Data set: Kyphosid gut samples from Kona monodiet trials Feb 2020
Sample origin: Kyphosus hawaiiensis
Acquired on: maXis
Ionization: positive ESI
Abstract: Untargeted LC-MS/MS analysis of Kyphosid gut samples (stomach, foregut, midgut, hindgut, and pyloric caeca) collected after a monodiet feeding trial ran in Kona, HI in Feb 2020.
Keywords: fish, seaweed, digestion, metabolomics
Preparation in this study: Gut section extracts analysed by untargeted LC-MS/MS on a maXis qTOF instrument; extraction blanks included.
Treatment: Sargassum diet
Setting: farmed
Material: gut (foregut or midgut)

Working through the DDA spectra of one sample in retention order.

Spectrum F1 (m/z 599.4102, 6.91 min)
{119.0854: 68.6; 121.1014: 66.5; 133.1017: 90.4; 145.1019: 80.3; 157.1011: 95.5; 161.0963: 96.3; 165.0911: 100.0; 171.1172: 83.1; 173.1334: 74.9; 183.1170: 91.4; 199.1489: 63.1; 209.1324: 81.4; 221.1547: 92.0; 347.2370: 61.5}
Level 3: related to the [M+H]+ ion of Alloxanthin, CC(C#CC1=C(C)CC(O)CC1(C)C)=CC=CC(C)=CC=CC=C(C)C=CC=C(C)C#CC1=C(C)CC(O)CC1(C)C, with +H2O2 (+34.0055 Da). (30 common, 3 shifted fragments) Formula C40H54O4, [M+H]+. Treat the relationship as a lead only.
Peak assignments: 119.0854 C9H11+; 121.1014 C9H13+; 133.1017 C10H13+; 145.1019 C11H13+; 157.1011 C12H13+; 165.0911 C10H13O2+; 171.1172 C13H15+; 173.1334 C13H17+; 183.1170 C14H15+; 199.1489 C15H19+; 209.1324 C16H17+; 221.1547 C14H21O2+

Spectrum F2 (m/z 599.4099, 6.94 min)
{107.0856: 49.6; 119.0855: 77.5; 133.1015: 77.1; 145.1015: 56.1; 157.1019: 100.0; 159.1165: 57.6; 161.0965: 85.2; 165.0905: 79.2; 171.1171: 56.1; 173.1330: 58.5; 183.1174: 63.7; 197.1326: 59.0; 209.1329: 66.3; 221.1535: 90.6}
Composition C40H55O4+; not identified further. Likely class: Prenol lipids. Confidence 0.99.
Peak assignments: 107.0856 C8H11+; 119.0855 C9H11+; 133.1015 C10H13+; 145.1015 C11H13+; 157.1019 C12H13+; 159.1165 C12H15+; 161.0965 C11H13O+; 165.0905 C10H13O2+; 171.1171 C13H15+; 173.1330 C13H17+; 183.1174 C14H15+; 197.1326 C15H17+; 209.1329 C16H17+; 221.1535 C14H21O2+

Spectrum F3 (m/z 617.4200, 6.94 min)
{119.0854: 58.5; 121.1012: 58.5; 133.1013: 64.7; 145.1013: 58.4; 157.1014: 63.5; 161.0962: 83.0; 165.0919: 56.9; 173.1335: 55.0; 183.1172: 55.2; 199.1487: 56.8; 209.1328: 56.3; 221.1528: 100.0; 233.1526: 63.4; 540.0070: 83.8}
C40H57O5+; most likely C40H56O5 as [M+H]+. No structure assigned. Likely class: Prenol lipids. Confidence 0.94.
Peak assignments: 119.0854 C9H11+; 121.1012 C9H13+; 133.1013 C10H13+; 145.1013 C11H13+; 157.1014 C12H13+; 161.0962 C11H13O+; 165.0919 C10H13O2+; 183.1172 C14H15+; 199.1487 C15H19+; 209.1328 C16H17+; 221.1528 C14H21O2+; 233.1526 C15H21O2+
